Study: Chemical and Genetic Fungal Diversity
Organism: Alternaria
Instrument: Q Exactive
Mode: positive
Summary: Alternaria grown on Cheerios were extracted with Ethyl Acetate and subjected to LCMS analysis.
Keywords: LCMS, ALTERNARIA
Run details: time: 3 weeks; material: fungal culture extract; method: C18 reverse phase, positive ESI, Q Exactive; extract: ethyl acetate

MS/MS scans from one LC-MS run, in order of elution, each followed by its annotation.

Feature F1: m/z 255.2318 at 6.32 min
strong (>30%): 55.0546 [C4H7+] 57.0702 [C4H9+] 69.0700 [C5H9+] 71.0856 [C5H11+] 81.0699 [C6H9+] 83.0855 [C6H11+] 85.1012 [C6H13+] 95.0855 [C7H11+] 97.0649 [C6H9O+] 97.1012 [C7H13+] 107.0855 [C8H11+] 109.1012 [C8H13+] 121.1012 135.1169 [C10H15+] 149.1325 163.1480 219.2108 [C16H27+] 237.2214 [C16H29O+]
Annotation: Ion formula C16H31O2+; adduct and structure open. Class: Fatty Acyls.

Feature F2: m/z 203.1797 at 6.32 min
strong (>30%): 95.0855 [C7H11+] 105.0699 [C8H9+] 119.0856 [C9H11+] 147.1168 [C11H15+] 203.1795 [C15H23+ precursor]
medium (5-30%): 69.0700 [C5H9+] 81.0699 [C6H9+] 93.0699 [C7H9+] 107.0856 [C8H11+] 109.1012 [C8H13+] 121.1012 123.1168 [C9H15+] 133.1012 [C10H13+] 144.0807 161.1325 [C12H17+]
weak (<5%): 120.0889 148.1201 175.1483 [C13H19+]
Annotation: Ion formula C15H23+; adduct and structure open.

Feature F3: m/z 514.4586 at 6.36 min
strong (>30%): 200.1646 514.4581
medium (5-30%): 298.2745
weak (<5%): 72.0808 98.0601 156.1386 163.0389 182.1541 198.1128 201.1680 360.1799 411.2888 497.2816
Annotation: Not annotated.

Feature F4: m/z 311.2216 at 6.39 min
strong (>30%): 55.0182 [C3H3O+] 81.0699 [C6H9+] 95.0856 [C7H11+] 125.0962 [C8H13O+] 275.2011 [C18H27O2+] 293.2134
medium (5-30%): 55.0546 [C4H7+] 67.0544 [C5H7+] 69.0700 [C5H9+] 83.0855 [C6H11+] 93.0699 [C7H9+] 97.1013 [C7H13+] 107.0856 [C8H11+] 109.1012 [C8H13+] 121.1012 151.1117 [C10H15O+] 159.0805 [C11H11O+] 177.1276 [C12H17O+]
Annotation: Ion formula C18H31O4+; adduct and structure open.

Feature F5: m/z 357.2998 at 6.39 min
strong (>30%): 67.0544 [C5H7+] 69.0700 [C5H9+] 81.0699 [C6H9+] 83.0855 [C6H11+] 95.0856 [C7H11+] 97.1012 [C7H13+] 107.0855 [C8H11+] 109.1012 [C8H13+] 121.1012 135.1169 [C10H15+] 149.1325 [C11H17+] 247.2421 [C18H31+] 265.2526 [C18H33O+] 339.2892 [C21H39O3+]
medium (5-30%): 57.0702 [C4H9+] 71.0856 [C5H11+] 93.0699 [C7H9+] 111.1168 [C8H15+]
Annotation: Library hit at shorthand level: MG 18:1 | C21H40O4 | [M+H]+. Compound class: monoacylglycerol.

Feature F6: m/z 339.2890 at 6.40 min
strong (>30%): 69.0700 [C5H9+] 81.0699 [C6H9+] 83.0855 [C6H11+] 95.0855 [C7H11+] 339.2892 [C21H39O3+ precursor]
medium (5-30%): 55.0546 [C4H7+] 57.0338 [C3H5O+] 57.0702 [C4H9+] 67.0544 [C5H7+] 71.0856 [C5H11+] 93.0699 [C7H9+] 97.1012 [C7H13+] 107.0856 [C8H11+] 109.1012 [C8H13+] 121.1012 123.1168 [C9H15+] 135.1169 [C10H15+] 265.2527 [C18H33O+]
Annotation: Ion formula C21H39O3+; adduct and structure open. Class: Glycerolipids.

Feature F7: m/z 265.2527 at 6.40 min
strong (>30%): 95.0855 [C7H11+] 121.1012 135.1169 [C10H15+] 247.2421 [C18H31+] 265.2526 [C18H33O+ precursor]
medium (5-30%): 55.0546 [C4H7+] 57.0702 [C4H9+] 67.0544 [C5H7+] 69.0700 [C5H9+] 81.0699 [C6H9+] 83.0855 [C6H11+] 93.0699 [C7H9+] 97.1012 [C7H13+] 107.0856 [C8H11+] 109.1012 [C8H13+] 111.1168 [C8H15+] 123.1168 [C9H15+] 149.1325 [C11H17+]
Annotation: Ion formula C18H33O+; adduct and structure open. Class: Fatty Acyls.

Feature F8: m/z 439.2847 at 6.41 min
strong (>30%): 69.0700 [C5H9+] 71.0856 [C5H11+] 95.0856 [C7H11+] 107.0856 [C8H11+] 121.1012 213.1273 [C15H17O+] 231.1380 [C15H19O2+] 421.2736 [C28H37O3+] 439.2840 [C28H39O4+ precursor]
medium (5-30%): 81.0699 [C6H9+] 93.0699 [C7H9+] 99.0805 [C6H11O+] 109.1013 [C8H13+] 123.1168 [C9H15+] 135.1170 [C10H15+] 149.1325 [C11H17+] 173.0962 [C12H13O+] 189.0912 [C12H13O2+]
Annotation: Ion formula C28H39O4+; adduct and structure open.

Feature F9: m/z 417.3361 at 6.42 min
strong (>30%): 81.0699 [C6H9+] 99.0805 [C6H11O+] 253.1951 271.2058 [C19H27O+] 399.3256 [C27H43O2+] 417.3364 [C27H45O3+ precursor]
medium (5-30%): 109.1012 [C8H13+] 121.1012 133.1012 [C10H13+] 134.0964 143.0814 145.1013 [C11H13+] 147.1168 [C11H15+] 157.1012 [C12H13+] 159.1168 [C12H15+] 255.2107 [C19H27+] 381.3150 [C27H41O+] 400.3294
Annotation: Ion formula C27H45O3+; adduct and structure open. Class: Steroids and steroid derivatives.

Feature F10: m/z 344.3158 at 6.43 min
strong (>30%): 60.0446 [C2H6NO+] 88.0757 [C4H10NO+] 282.2790 [C18H36NO+] 300.2895 [C18H38NO2+] 344.3158 [C20H42NO3+ precursor]
medium (5-30%): 109.1012 [C8H13+] 270.2791 [C17H36NO+] 301.2929
weak (<5%): 56.0498 57.0702 67.0544 81.0699 83.0855 [C6H11+] 95.0855 [C7H11+] 252.2684 264.2684 [C18H34N+] 283.2827 326.3052 [C20H40NO2+]
Annotation: C20H42NO3+; most likely C20H41NO3 as [M+H]+. No structure assigned.
Structure candidates for C20H41NO3 [M+H]+, most likely first: 4-(hydroxymethyl)-2-methyl-6-tetradecyl-1,3-oxazinan-5-ol, CCCCCCCCCCCCCCC1OC(C)NC(CO)C1O: 39%; other: 61%

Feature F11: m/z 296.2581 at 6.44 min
strong (>30%): 62.0603 [C2H8NO+]
medium (5-30%): 57.0702 [C4H9+] 67.0544 [C5H7+] 69.0700 [C5H9+] 71.0856 [C5H11+] 81.0699 [C6H9+] 85.1012 [C6H13+] 93.0699 [C7H9+] 95.0855 [C7H11+] 99.0805 [C6H11O+] 109.1012 [C8H13+] 113.0961 [C7H13O+] 121.1012 123.1168 [C9H15+] 133.1012 [C10H13+] 135.1169 [C10H15+] 279.2317 [C18H31O2+] 296.2590 [C18H34NO2+ precursor]
Annotation: Fragments are those of a N-acylethanolamine. Mass fits NAE 16:2, C18H33NO2, as [M+H]+.

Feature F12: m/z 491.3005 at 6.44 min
strong (>30%): 69.0700 [C5H9+] 83.0855 [C6H11+] 95.0855 [C7H11+] 107.0856 [C8H11+] 147.1168 [C11H15+] 473.2888 [C28H41O6+] 491.3006 [C28H43O7+ precursor]
medium (5-30%): 81.0699 [C6H9+] 93.0699 [C7H9+] 119.0857 [C9H11+] 121.1012 133.1012 [C10H13+] 135.1169 [C10H15+] 147.0804 [C10H11O+] 149.1326 [C11H17+] 269.1019 [C13H17O6+] 394.0707 450.1342
Annotation: Ion formula C28H43O7+; adduct and structure open.

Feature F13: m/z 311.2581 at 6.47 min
strong (>30%): 67.0544 [C5H7+] 69.0700 [C5H9+] 81.0699 [C6H9+] 83.0855 [C6H11+] 95.0855 [C7H11+] 109.1012 [C8H13+] 121.1012 279.2318 [C18H31O2+]
medium (5-30%): 71.0856 [C5H11+] 85.0648 [C5H9O+] 93.0699 [C7H9+] 99.0804 [C6H11O+] 107.0855 [C8H11+] 123.1168 [C9H15+] 135.1168 [C10H15+] 147.1169 [C11H15+] 261.2213 [C18H29O+] 311.2612 [C19H35O3+ precursor]
Annotation: Ion formula C19H35O3+; adduct and structure open. Class: Fatty Acyls.

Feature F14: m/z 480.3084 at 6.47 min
strong (>30%): 339.2890 [C21H39O3+]
medium (5-30%): 69.0700 [C5H9+] 81.0699 [C6H9+] 83.0855 [C6H11+] 95.0855 [C7H11+] 97.1012 [C7H13+] 121.1012 308.2946 [C20H38NO+] 340.2924
weak (<5%): 55.0546 57.0338 57.0702 67.0544 71.0856 107.0855 109.1012 [C8H13+] 135.1168 [C10H15+] 149.1325
Annotation: LPE 18:1, C23H46NO7P, [M+H]+; lysophosphatidylethanolamine by its class-specific fragments. Double-bond position and branching are not determined.

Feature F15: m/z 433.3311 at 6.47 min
strong (>30%): 273.2212 [C19H29O+]
medium (5-30%): 85.0648 [C5H9O+] 113.0597 [C6H9O2+] 161.1324 [C12H17+] 255.2106 [C19H27+] 274.2245 357.2783 [C24H37O2+] 415.3202 [C27H43O3+] 416.3238 433.3308 [C27H45O4+ precursor]
weak (<5%): 107.0855 121.1011 145.1011 147.1168 [C11H15+] 159.1168 256.2140 272.2091 414.3078
Annotation: C27H45O4+; most likely C27H44O4 as [M+H]+. No structure assigned.

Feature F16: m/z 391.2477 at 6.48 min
strong (>30%): 149.0234 [C8H5O3+] 391.2470 [C23H35O5+ precursor]
medium (5-30%): 57.0702 [C4H9+] 69.0700 [C5H9+] 71.0856 [C5H11+] 81.0699 [C6H9+] 95.0492 [C6H7O+] 95.0855 [C7H11+] 107.0856 [C8H11+] 109.1012 [C8H13+] 121.1012 123.0441 [C7H7O2+] 135.1169 [C10H15+] 167.0339 [C8H7O4+] 191.1796 [C14H23+] 251.2007 [C16H27O2+] 336.0041 373.2372 [C23H33O4+]
Annotation: C23H35O5+; most likely C23H34O5 as [M+H]+. No structure assigned.

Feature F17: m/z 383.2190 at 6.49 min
strong (>30%): 383.2192 [C22H32NaO4+ precursor]
medium (5-30%): 177.0523 [C8H10NaO3+] 229.1564 [C14H22NaO+]
weak (<5%): 81.0699 [C6H9+] 83.0856 [C6H11+] 95.0856 [C7H11+] 107.0856 [C8H11+] 109.1012 [C8H13+] 113.0597 [C6H9O2+] 123.1169 [C9H15+] 149.1327 [C11H17+] 161.1324 [C12H17+] 178.0557 230.1594 255.2108 [C19H27+] 306.2784 323.1977 [C20H28NaO2+] 365.2484
Annotation: C22H32NaO4+; most likely C22H32O4 as [M+Na]+. No structure assigned.

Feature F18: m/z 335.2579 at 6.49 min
strong (>30%): 71.0128 [C3H3O2+] 81.0699 [C6H9+] 95.0856 [C7H11+] 109.1013 [C8H13+] 121.1012 123.1168 [C9H15+] 151.1482 [C11H19+] 163.1118 [C11H15O+] 163.1482 [C12H19+] 177.1638 [C13H21+] 223.1694 [C14H23O2+] 235.2058 [C16H27O+] 238.9717 247.2422 [C18H31+] 257.0810 294.0613 335.2580 [C21H35O3+ precursor]
medium (5-30%): 263.2370 [C18H31O+]
Annotation: Ion formula C21H35O3+; adduct and structure open.

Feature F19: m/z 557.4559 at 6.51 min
strong (>30%): 557.4563 [C36H61O4+ precursor]
medium (5-30%): 67.0544 [C5H7+] 69.0700 [C5H9+] 81.0699 [C6H9+] 83.0856 [C6H11+] 95.0855 [C7H11+] 97.1012 [C7H13+] 105.0700 [C8H9+] 109.1012 [C8H13+] 119.0856 [C9H11+] 123.1169 [C9H15+] 131.0855 [C10H11+] 133.1013 [C10H13+] 145.1012 [C11H13+] 161.1325 [C12H17+] 175.1481 [C13H19+] 521.4354 [C36H57O2+] 539.4460 [C36H59O3+]
Annotation: Precursor ion composition C36H61O4+; no structure assigned.

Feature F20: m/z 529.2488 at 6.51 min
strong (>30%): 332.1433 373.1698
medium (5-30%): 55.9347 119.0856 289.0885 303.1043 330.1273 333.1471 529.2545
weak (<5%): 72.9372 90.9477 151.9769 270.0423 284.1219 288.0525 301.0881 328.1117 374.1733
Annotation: No confident match or formula.

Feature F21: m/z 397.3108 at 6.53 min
strong (>30%): 69.0700 [C5H9+] 243.1720 253.1952 [C19H25+] 397.3104 [C27H41O2+ precursor]
medium (5-30%): 81.0700 [C6H9+] 95.0856 [C7H11+] 109.1012 [C8H13+] 121.1012 135.1170 [C10H15+] 145.1013 [C11H13+] 147.1169 [C11H15+] 159.1169 [C12H15+] 161.1326 [C12H17+] 177.0522 215.1796 [C16H23+] 254.1983 283.2418 [C21H31+] 379.3003 [C27H39O+]
Annotation: Ion formula C27H41O2+; adduct and structure open.
Structure candidates, most likely first: diosgenin, CC1CCC2(OC1)OC1CC3C4CC=C5CC(O)CCC5(C)C4CCC3(C)C1C2C as [M+H-H2O]+: 8%; CC1CCC2(OC1)OC1CC3C4CC=C5CC=CCC5(C)C4CCC3(C)C1C2C as [M+H]+ (in silico): 3%; Pseudodiosgenin, CC1=C(CCC(C)CO)OC2CC3C4CC=C5CC(O)CCC5(C)C4CCC3(C)C12 as [M+H-H2O]+: 3%; other: 86%

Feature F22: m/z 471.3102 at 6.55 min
strong (>30%): 85.0648 [C5H9O+] 109.1012 [C8H13+] 111.0805 [C7H11O+] 453.3013 [C29H41O4+] 471.3107 [C29H43O5+ precursor]
medium (5-30%): 69.0700 [C5H9+] 81.0699 [C6H9+] 95.0855 [C7H11+] 97.0648 [C6H9O+] 99.0805 [C6H11O+] 107.0855 [C8H11+] 155.1067 [C9H15O2+] 173.0962 [C12H13O+] 187.1118 [C13H15O+] 201.1274 [C14H17O+] 203.1065 [C13H15O2+] 299.2005 [C20H27O2+] 429.2997 [C27H41O4+]
Annotation: Ion formula C29H43O5+; adduct and structure open.

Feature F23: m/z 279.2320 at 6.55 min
strong (>30%): 67.0544 [C5H7+] 81.0700 [C6H9+] 95.0856 [C7H11+] 109.1013 [C8H13+] 279.2320 [C18H31O2+ precursor]
medium (5-30%): 69.0700 [C5H9+] 83.0856 [C6H11+] 93.0700 [C7H9+] 107.0856 [C8H11+] 121.1012 123.1169 [C9H15+] 135.1169 [C10H15+] 137.1326 [C10H17+] 149.1325 [C11H17+] 151.1484 [C11H19+] 173.1326 195.1382 [C12H19O2+] 209.1537 [C13H21O2+]
Annotation: Ion formula C18H31O2+; adduct and structure open. Class: Fatty Acyls.

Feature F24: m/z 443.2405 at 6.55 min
strong (>30%): 383.2192 [C22H32NaO4+] 443.2393 [C24H36NaO6+ precursor]
medium (5-30%): 195.0630 [C8H12NaO4+] 283.1695 [C19H23O2+] 384.2226 425.2634
weak (<5%): 69.0712 81.0713 83.0869 95.0870 107.0871 109.1028 121.1028 147.1171 [C11H15+] 187.0756 [C12H11O2+] 327.1953 [C21H27O3+] 367.2256 426.2666
Annotation: C24H36NaO6+; most likely C24H36O6 as [M+Na]+. No structure assigned.

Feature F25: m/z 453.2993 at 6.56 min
strong (>30%): 85.0648 [C5H9O+] 453.3007 [C29H41O4+ precursor]
medium (5-30%): 55.0546 [C4H7+] 81.0699 [C6H9+] 95.0855 [C7H11+] 99.0804 [C6H11O+] 107.0856 [C8H11+] 109.1012 [C8H13+] 155.1066 [C9H15O2+] 173.0962 [C12H13O+] 203.1067 [C13H15O2+] 267.1743 [C19H23O+] 297.1851 [C20H25O2+] 298.1925 [C20H26O2+•] 299.1994 381.2422 [C25H33O3+] 413.2296 435.2921
Annotation: Ion formula probably C29H41O4+. Possibly an in-source product of F22.

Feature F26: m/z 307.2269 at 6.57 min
strong (>30%): 67.0544 [C5H7+] 81.0699 [C6H9+] 83.0855 [C6H11+] 95.0855 [C7H11+] 109.0649 [C7H9O+] 137.0598 [C8H9O2+] 165.1274 [C11H17O+] 307.2267 [C19H31O3+ precursor]
medium (5-30%): 55.0546 [C4H7+] 69.0700 [C5H9+] 79.0543 [C6H7+] 81.0336 [C5H5O+] 93.0699 [C7H9+] 95.0492 [C6H7O+] 107.0856 [C8H11+] 109.1012 [C8H13+] 147.1169 [C11H15+] 275.2007 [C18H27O2+]
Annotation: Ion formula C19H31O3+; adduct and structure open.

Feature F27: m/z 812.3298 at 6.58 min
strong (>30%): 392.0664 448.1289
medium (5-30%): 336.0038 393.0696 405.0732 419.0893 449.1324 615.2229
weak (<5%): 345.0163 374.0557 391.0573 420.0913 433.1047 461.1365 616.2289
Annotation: No annotation.

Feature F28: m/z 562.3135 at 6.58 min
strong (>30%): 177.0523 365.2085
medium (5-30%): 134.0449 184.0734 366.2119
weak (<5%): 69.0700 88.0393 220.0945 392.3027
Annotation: No annotation.

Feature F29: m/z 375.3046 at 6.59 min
strong (>30%): 69.0700 [C5H9+] 249.1638 [C19H21+] 375.3049 [C28H39+ precursor]
medium (5-30%): 57.0702 [C4H9+] 81.0699 [C6H9+] 83.0855 [C6H11+] 85.0284 95.0856 [C7H11+] 109.1013 [C8H13+] 125.1325 [C9H17+] 157.1012 [C12H13+] 195.1169 [C15H15+] 197.1327 [C15H17+] 209.1327 [C16H17+] 223.1482 [C17H19+] 235.1487 [C18H19+] 250.1708 [C19H22+•] 251.1791 [C19H23+]
Annotation: Ion formula C28H39+; adduct and structure open.
